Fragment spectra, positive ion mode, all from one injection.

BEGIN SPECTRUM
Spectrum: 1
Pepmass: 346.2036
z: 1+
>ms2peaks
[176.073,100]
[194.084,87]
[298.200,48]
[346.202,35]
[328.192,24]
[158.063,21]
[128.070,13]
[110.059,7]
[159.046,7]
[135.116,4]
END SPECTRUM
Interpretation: Tentative composition C17H32NO4S+. Estimated probability 0.87. Retention 7.1 min.
Peaks: 346.202 C17H32NO4S+ (precursor); 328.192 C17H30NO3S+ (H2O lost); 298.200 C16H28NO4+ (CH4S lost); 194.084 C7H16NO3S+; 176.073 C7H14NO2S+; 159.046 C7H11O2S+; 158.063 C7H12NOS+; 135.116 C10H15+; 128.070 C6H10NO2+; 110.059 C6H8NO+

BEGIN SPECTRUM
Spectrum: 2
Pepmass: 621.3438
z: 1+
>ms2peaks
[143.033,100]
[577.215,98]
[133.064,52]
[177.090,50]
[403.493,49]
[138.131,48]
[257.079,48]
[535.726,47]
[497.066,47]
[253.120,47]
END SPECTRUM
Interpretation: No confident match or formula. Retention 7.2 min.

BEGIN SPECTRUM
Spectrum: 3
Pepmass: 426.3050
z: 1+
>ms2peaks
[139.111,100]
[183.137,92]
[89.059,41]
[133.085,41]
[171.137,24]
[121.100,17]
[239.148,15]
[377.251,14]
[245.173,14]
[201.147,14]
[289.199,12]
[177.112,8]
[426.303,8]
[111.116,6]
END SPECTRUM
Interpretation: Ion C20H44NO8+, likely [M+NH4]+ of C20H40O8; structure open. Estimated probability 0.99. Retention 7.3 min.
Peaks: 426.303 C20H44NO8+ (precursor); 377.251 C19H37O7+ (CH7NO lost); 239.148 C10H23O6+; 201.147 C11H21O3+; 183.137 C11H19O2+; 177.112 C8H17O4+; 171.137 C10H19O2+; 139.111 C9H15O+; 133.085 C6H13O3+; 121.100 C9H13+; 111.116 C8H15+; 89.059 C4H9O2+
Structure candidates for C20H40O8 [M+NH4]+, most likely first: COC(=O)CCCCCCCCOCCOCCOCCOCCOCCO (in silico), p=13%; not listed, p=87%

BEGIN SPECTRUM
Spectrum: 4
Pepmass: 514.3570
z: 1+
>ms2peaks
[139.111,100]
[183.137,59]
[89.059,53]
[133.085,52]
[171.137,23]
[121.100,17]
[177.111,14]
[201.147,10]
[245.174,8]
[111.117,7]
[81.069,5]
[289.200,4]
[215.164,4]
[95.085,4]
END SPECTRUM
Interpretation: Ion C24H52NO10+, likely [M+NH4]+ of C24H48O10; structure open. Estimated probability 0.98. Retention 7.5 min.
Peaks: 245.174 C13H25O4+; 215.164 C12H23O3+; 201.147 C11H21O3+; 183.137 C11H19O2+; 177.111 C8H17O4+; 171.137 C10H19O2+; 139.111 C9H15O+; 133.085 C6H13O3+; 121.100 C9H13+; 111.117 C8H15+; 89.059 C4H9O2+; 81.069 C6H9+
Structure candidates for C24H48O10 [M+NH4]+, most likely first: COC(=O)CCCCCCCCOCCOCCOCCOCCOCCOCCOCCO (in silico), p=10%; not listed, p=90%

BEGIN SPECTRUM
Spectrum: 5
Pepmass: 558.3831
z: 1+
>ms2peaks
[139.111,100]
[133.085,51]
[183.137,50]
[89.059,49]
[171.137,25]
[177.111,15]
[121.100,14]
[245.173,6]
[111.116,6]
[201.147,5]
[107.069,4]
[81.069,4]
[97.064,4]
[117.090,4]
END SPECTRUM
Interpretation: Ion C26H56NO11+, likely [M+NH4]+ of C26H52O11; structure open. Class: Fatty Acyls. Estimated probability 1.00. Retention 7.5 min.
Peaks: 245.173 C13H25O4+; 201.147 C11H21O3+; 183.137 C11H19O2+; 177.111 C8H17O4+; 171.137 C10H19O2+; 139.111 C9H15O+; 133.085 C6H13O3+; 121.100 C9H13+; 111.116 C8H15+; 107.069 C4H11O3+; 89.059 C4H9O2+; 81.069 C6H9+
Structure candidates for C26H52O11 [M+NH4]+, most likely first: COC(=O)CCCCCCCCOCCOCCOCCOCCOCCOCCOCCOCCO (in silico), p=14%; not listed, p=86%

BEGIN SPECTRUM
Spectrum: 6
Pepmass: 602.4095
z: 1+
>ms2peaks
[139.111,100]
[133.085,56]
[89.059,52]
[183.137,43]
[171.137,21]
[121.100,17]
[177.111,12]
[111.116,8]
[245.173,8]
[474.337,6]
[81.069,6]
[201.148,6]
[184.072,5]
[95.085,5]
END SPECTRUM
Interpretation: Ion C28H60NO12+, likely [M+NH4]+ of C28H56O12; structure open. Estimated probability 0.97. Retention 7.6 min.
Peaks: 245.173 C13H25O4+; 201.148 C11H21O3+; 183.137 C11H19O2+; 177.111 C8H17O4+; 171.137 C10H19O2+; 139.111 C9H15O+; 133.085 C6H13O3+; 121.100 C9H13+; 111.116 C8H15+; 95.085 C7H11+; 89.059 C4H9O2+; 81.069 C6H9+

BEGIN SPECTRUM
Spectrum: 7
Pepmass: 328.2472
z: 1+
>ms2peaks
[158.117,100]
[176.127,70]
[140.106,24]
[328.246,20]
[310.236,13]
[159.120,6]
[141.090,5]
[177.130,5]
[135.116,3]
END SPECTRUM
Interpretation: [M+H]+ of C18H33NO4; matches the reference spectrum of C1(=O)CCCCCCCC(C)OC(=O)CC(O)C(CC(C)C)N1. Retention 7.9 min.
Peaks: 328.246 C18H34NO4+ (precursor); 310.236 C18H32NO3+ (H2O lost); 176.127 C8H18NO3+; 158.117 C8H16NO2+; 140.106 C8H14NO+; 135.116 C10H15+

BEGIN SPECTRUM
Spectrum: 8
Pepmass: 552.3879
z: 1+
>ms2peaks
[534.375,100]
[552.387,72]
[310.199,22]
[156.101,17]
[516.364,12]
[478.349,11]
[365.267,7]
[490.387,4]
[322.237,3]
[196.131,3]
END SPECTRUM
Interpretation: Tentative composition C31H54NO7+. Estimated probability 0.75. Retention 8.0 min.
Peaks: 552.387 C31H54NO7+ (precursor); 534.375 C31H52NO6+ (H2O lost); 516.364 C31H50NO5+ (2 H2O lost); 478.349 C28H48NO5+ (C3H6O2 lost); 365.267 C22H37O4+; 310.199 C17H28NO4+; 156.101 C8H14NO2+

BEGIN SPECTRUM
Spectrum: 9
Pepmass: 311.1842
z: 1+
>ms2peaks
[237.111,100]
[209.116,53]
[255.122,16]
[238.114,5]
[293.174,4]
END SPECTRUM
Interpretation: Ion C17H27O5+, likely [M+H]+ of C17H26O5; structure open. Estimated probability 0.82. Retention 8.1 min.
Peaks: 255.122 C13H19O5+ (C4H8 lost); 237.111 C13H17O4+ (C4H10O lost); 209.116 C12H17O3+

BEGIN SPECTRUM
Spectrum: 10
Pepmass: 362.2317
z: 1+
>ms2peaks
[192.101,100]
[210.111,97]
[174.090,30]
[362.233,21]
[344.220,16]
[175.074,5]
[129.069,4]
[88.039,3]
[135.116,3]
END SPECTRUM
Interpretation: Ion C21H32NO4+, likely [M+H]+ of C21H31NO4; structure open. Estimated probability 0.72. Retention 8.1 min.
Peaks: 362.233 C21H32NO4+ (precursor); 344.220 C21H30NO3+ (H2O lost); 210.111 C11H16NO3+; 192.101 C11H14NO2+; 175.074 C11H11O2+; 174.090 C11H12NO+

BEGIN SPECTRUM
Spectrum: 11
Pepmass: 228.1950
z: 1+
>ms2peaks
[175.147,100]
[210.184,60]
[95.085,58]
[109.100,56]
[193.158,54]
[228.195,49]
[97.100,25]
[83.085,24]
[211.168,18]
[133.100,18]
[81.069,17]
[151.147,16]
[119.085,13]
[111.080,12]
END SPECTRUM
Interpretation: Composition C13H26NO2+; not identified further. Estimated probability 1.00. Retention 8.2 min.
Peaks: 228.195 C13H26NO2+ (precursor); 211.168 C13H23O2+ (NH3 lost); 210.184 C13H24NO+ (H2O lost); 193.158 C13H21O+ (H2O + NH3 lost); 175.147 C13H19+ (2 H2O + NH3 lost); 151.147 C11H19+ (C2H7NO2 lost); 133.100 C10H13+ (C3H13NO2 lost); 119.085 C9H11+; 111.080 C7H11O+; 109.100 C8H13+; 97.100 C7H13+; 95.085 C7H11+; 83.085 C6H11+; 81.069 C6H9+

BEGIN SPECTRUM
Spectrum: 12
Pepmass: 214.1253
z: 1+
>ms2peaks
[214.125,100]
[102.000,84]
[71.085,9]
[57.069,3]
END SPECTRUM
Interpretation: Octhilinone, CCCCCCCCn1sccc1=O; C11H19NOS, [M+H]+. No standard was run. Estimated probability 0.97. Retention 8.3 min.
Peaks: 214.125 C11H20NOS+ (precursor); 102.000 C3H4NOS+; 71.085 C5H11+ from *CCCCC
Structure candidates for C11H19NOS [M+H]+, most likely first: Octhilinone, CCCCCCCCn1sccc1=O, p=97%; not listed, p=3%

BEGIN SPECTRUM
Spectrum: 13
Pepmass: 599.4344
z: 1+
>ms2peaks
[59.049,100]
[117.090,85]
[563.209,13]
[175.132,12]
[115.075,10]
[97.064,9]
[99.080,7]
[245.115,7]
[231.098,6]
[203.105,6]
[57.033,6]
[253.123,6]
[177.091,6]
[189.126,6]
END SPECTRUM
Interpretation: C30H62O11, [M+H]+: PPG (10) or an isomer (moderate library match). C(O)C(C)OCC(C)OCC(C)OCC(C)OCC(C)OCC(C)OCC(C)OCC(C)OCC(C)OCC(C)O. Retention 8.3 min.
Peaks: 175.132 C9H19O3+; 117.090 C6H13O2+; 115.075 C6H11O2+; 99.080 C6H11O+; 59.049 C3H7O+; 57.033 C3H5O+

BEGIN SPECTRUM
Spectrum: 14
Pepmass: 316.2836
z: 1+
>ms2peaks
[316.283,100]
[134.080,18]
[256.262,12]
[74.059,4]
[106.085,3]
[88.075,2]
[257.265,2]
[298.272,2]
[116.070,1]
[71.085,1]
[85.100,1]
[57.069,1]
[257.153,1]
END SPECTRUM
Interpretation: Ion C18H38NO3+, likely [M+H]+ of C18H37NO3; structure open. Estimated probability 0.76. Retention 8.3 min.
Peaks: 316.283 C18H38NO3+ (precursor); 298.272 C18H36NO2+ (H2O lost); 256.262 C16H34NO+ (C2H4O2 lost); 134.080 C5H12NO3+; 116.070 C5H10NO2+; 106.085 C4H12NO2+; 88.075 C4H10NO+; 85.100 C6H13+; 74.059 C3H8NO+; 71.085 C5H11+

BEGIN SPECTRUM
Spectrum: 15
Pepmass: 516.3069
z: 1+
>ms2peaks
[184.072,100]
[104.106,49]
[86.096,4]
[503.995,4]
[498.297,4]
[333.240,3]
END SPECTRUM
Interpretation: lysophosphatidylcholine; LPC 18:4; C26H46NO7P; [M+H]+. Retention 8.4 min.
Peaks: 184.072 C5H15NO4P+; 104.106 C5H14NO+; 86.096 C5H12N+

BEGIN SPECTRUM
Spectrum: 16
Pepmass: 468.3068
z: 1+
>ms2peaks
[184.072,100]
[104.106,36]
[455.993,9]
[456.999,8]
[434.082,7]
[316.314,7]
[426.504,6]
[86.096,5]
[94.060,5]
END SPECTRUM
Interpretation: LPC 14:0, C22H46NO7P, [M+H]+; lysophosphatidylcholine by its class-specific fragments. Retention 8.6 min.
Peaks: 184.072 C5H15NO4P+; 104.106 C5H14NO+; 86.096 C5H12N+

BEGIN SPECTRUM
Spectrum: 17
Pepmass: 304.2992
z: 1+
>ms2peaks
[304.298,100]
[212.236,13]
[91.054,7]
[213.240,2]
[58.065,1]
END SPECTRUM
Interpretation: [M]+ of C21H38N: Benzododecinium, CCCCCCCCCCCC[N+](C)(C)Cc1ccccc1, or an isomer much like it. Estimated probability 0.96. Retention 8.7 min.
Peaks: 304.298 C21H38N+ (precursor); 212.236 C14H30N+ (C7H8 lost); 91.054 C7H7+; 58.065 C3H8N+
Structure candidates for C21H38N [M]+, most likely first: Benzododecinium, CCCCCCCCCCCC[N+](C)(C)Cc1ccccc1, p=96%; not listed, p=4%

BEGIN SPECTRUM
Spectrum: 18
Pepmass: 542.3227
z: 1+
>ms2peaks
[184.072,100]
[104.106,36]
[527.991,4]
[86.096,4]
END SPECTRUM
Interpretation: Fragments are those of a lysophosphatidylcholine. Mass fits LPC 20:5, C28H48NO7P, as [M+H]+. Double-bond position and branching are not determined. Retention 8.8 min.
Peaks: 184.072 C5H15NO4P+; 104.106 C5H14NO+

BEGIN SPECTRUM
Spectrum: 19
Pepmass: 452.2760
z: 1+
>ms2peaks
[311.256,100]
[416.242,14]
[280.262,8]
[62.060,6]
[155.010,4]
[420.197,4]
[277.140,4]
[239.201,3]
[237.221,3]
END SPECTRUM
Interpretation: Lipid: LPE 16:1 (C21H42NO7P, [M+H]+). Retention 8.8 min.
Peaks: 311.256 C19H35O3+; 280.262 C18H34NO+; 155.010 C3H8O5P+; 62.060 C2H8NO+

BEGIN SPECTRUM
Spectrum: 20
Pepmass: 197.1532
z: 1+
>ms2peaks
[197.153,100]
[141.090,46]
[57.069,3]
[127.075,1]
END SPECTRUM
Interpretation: Ion C12H21O2+, likely [M+H]+ of C12H20O2; structure open. Estimated probability 0.90. Retention 8.8 min.
Peaks: 197.153 C12H21O2+ (precursor); 141.090 C8H13O2+ (C4H8 lost); 57.069 C4H9+

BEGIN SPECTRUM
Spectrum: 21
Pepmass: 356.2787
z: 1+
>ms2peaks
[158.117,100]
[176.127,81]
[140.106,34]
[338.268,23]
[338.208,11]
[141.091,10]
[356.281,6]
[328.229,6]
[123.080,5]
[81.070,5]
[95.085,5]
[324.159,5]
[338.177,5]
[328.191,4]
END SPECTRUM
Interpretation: Composition C20H38NO4+; not identified further. Estimated probability 1.00. Retention 8.9 min.
Peaks: 356.281 C20H38NO4+ (precursor); 176.127 C8H18NO3+; 158.117 C8H16NO2+; 141.091 C8H13O2+; 140.106 C8H14NO+; 123.080 C8H11O+; 95.085 C7H11+; 81.070 C6H9+

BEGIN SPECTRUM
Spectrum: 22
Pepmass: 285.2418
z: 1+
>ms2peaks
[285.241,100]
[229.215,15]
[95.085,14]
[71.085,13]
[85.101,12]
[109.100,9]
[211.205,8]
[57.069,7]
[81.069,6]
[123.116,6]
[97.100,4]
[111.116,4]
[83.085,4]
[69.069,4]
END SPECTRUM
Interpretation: Composition C17H33O3+; not identified further. Estimated probability 1.00. Retention 9.0 min.
Peaks: 285.241 C17H33O3+ (precursor); 229.215 C14H29O2+ (C3H4O lost); 211.205 C14H27O+ (C3H6O2 lost); 123.116 C9H15+; 111.116 C8H15+; 109.100 C8H13+; 97.100 C7H13+; 95.085 C7H11+; 85.101 C6H13+; 83.085 C6H11+; 81.069 C6H9+; 71.085 C5H11+; 69.069 C5H9+; 57.069 C4H9+

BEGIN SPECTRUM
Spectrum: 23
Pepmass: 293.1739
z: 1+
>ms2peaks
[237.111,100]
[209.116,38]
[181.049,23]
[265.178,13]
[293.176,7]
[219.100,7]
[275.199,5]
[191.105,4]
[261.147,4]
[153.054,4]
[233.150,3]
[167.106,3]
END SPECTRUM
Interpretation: Ion C17H25O4+, likely [M+H]+ of C17H24O4; structure open. Estimated probability 0.78. Retention 9.0 min.
Peaks: 293.176 C17H25O4+ (precursor); 265.178 C16H25O3+ (CO lost); 261.147 C16H21O3+ (CH4O lost); 237.111 C13H17O4+ (C4H8 lost); 219.100 C13H15O3+ (C4H10O lost); 209.116 C12H17O3+ (C5H8O lost); 191.105 C12H15O2+; 181.049 C9H9O4+

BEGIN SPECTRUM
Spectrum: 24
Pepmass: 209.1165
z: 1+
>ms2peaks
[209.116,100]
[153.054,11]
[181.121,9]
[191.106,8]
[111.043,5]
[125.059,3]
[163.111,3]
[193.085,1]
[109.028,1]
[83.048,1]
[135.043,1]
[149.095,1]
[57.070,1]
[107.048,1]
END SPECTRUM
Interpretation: Composition C12H17O3+; not identified further. Estimated probability 0.99. Retention 9.1 min.
Peaks: 209.116 C12H17O3+ (precursor); 193.085 C11H13O3+ (CH4 lost); 191.106 C12H15O2+ (H2O lost); 181.121 C11H17O2+ (CO lost); 163.111 C11H15O+ (CH2O2 lost); 153.054 C8H9O3+ (C4H8 lost); 149.095 C10H13O+ (C2H4O2 lost); 135.043 C8H7O2+ (C4H10O lost); 125.059 C7H9O2+ (C5H8O lost); 111.043 C6H7O2+ (C6H10O lost); 109.028 C6H5O2+; 107.048 C7H7O+; 83.048 C5H7O+; 57.070 C4H9+

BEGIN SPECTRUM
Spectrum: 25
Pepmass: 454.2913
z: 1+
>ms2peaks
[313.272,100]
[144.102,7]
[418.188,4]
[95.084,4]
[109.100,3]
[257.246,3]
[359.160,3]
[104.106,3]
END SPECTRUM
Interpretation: Level 3: LPE 16:0 | C21H44NO7P | [M+H]+. Retention 9.1 min.
Peaks: 313.272 C19H37O3+; 144.102 C7H14NO2+

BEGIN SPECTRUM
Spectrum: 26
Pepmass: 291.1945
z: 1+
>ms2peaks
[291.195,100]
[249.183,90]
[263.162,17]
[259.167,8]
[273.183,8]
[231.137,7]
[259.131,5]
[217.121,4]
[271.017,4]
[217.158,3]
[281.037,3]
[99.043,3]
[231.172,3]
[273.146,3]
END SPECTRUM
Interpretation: Composition C18H27O3+; not identified further. Estimated probability 1.00. Retention 9.1 min.
Peaks: 291.195 C18H27O3+ (precursor); 273.183 C18H25O2+ (H2O lost); 263.162 C16H23O3+ (C2H4 lost); 259.167 C17H23O2+ (CH4O lost); 249.183 C16H25O2+ (C2H2O lost); 231.137 C15H19O2+ (C3H8O lost); 217.121 C14H17O2+ (C4H10O lost)

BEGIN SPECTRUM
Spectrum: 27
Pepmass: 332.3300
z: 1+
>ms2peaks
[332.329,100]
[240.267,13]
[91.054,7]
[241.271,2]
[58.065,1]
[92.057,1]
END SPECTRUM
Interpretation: [M]+ of C23H42N: Benzyl-dimethyl-tetradecylammonium, CCCCCCCCCCCCCC[N+](C)(C)Cc1ccccc1, or an isomer much like it. Estimated probability 0.96. Retention 9.2 min.
Peaks: 332.329 C23H42N+ (precursor); 240.267 C16H34N+ (C7H8 lost); 91.054 C7H7+; 58.065 C3H8N+
Structure candidates for C23H42N [M]+, most likely first: Benzyl-dimethyl-tetradecylammonium, CCCCCCCCCCCCCC[N+](C)(C)Cc1ccccc1, p=96%; not listed, p=4%

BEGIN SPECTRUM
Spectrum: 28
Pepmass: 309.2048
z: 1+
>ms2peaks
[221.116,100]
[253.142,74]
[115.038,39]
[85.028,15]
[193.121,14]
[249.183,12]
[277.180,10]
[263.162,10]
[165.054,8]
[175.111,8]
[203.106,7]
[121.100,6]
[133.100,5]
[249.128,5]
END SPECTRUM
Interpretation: Composition C18H29O4+; not identified further. Estimated probability 0.99. Retention 9.4 min.
Peaks: 263.162 C16H23O3+ (C2H6O lost); 253.142 C14H21O4+ (C4H8 lost); 249.183 C16H25O2+ (C2H4O2 lost); 221.116 C13H17O3+ (C5H12O lost); 193.121 C12H17O2+; 175.111 C12H15O+; 165.054 C9H9O3+; 133.100 C10H13+; 121.100 C9H13+; 115.038 C5H7O3+; 85.028 C4H5O2+

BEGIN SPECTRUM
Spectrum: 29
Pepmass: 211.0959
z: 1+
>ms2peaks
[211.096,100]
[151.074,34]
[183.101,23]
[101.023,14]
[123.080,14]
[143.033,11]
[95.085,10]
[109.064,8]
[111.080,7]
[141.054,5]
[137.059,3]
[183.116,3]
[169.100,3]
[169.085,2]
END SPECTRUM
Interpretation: Composition C11H15O4+; not identified further. Estimated probability 1.00. Retention 9.4 min.
Peaks: 211.096 C11H15O4+ (precursor); 183.101 C10H15O3+ (CO lost); 169.085 C9H13O3+ (C2H2O lost); 151.074 C9H11O2+ (C2H4O2 lost); 143.033 C6H7O4+ (C5H8 lost); 141.054 C7H9O3+ (C4H6O lost); 137.059 C8H9O2+ (C3H6O2 lost); 123.080 C8H11O+ (C3H4O3 lost); 111.080 C7H11O+; 109.064 C7H9O+; 101.023 C4H5O3+; 95.085 C7H11+

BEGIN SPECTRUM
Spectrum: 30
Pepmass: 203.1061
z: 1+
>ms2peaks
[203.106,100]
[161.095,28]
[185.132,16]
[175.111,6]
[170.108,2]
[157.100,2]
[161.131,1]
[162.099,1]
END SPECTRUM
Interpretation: Composition C13H15O2+; not identified further. Estimated probability 1.00. Retention 9.4 min.
Peaks: 203.106 C13H15O2+ (precursor); 175.111 C12H15O+ (CO lost); 161.095 C11H13O+ (C2H2O lost); 157.100 C12H13+ (CH2O2 lost)

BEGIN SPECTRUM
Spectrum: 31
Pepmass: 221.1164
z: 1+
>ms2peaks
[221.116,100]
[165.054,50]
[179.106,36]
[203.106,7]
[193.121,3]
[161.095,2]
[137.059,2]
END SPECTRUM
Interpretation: Composition C13H17O3+; not identified further. Estimated probability 1.00. Retention 9.4 min.
Peaks: 221.116 C13H17O3+ (precursor); 203.106 C13H15O2+ (H2O lost); 193.121 C12H17O2+ (CO lost); 179.106 C11H15O2+ (C2H2O lost); 165.054 C9H9O3+ (C4H8 lost); 161.095 C11H13O+ (C2H4O2 lost)

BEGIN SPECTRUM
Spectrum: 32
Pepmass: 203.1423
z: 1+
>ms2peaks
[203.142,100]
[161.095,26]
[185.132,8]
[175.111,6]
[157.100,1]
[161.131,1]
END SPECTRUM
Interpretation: Composition C14H19O+; not identified further. Estimated probability 1.00. Retention 9.5 min.
Peaks: 203.142 C14H19O+ (precursor); 185.132 C14H17+ (H2O lost); 175.111 C12H15O+ (C2H4 lost); 161.095 C11H13O+ (C3H6 lost)

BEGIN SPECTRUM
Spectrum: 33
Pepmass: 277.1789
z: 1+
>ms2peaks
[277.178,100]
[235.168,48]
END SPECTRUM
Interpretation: Composition C17H25O3+; not identified further. Estimated probability 0.99. Retention 9.5 min.
Peaks: 277.178 C17H25O3+ (precursor); 235.168 C15H23O2+ (C2H2O lost)

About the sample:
Source given for the study: environmental samples
Acquired on: LTQ Orbitrap Elite
Material: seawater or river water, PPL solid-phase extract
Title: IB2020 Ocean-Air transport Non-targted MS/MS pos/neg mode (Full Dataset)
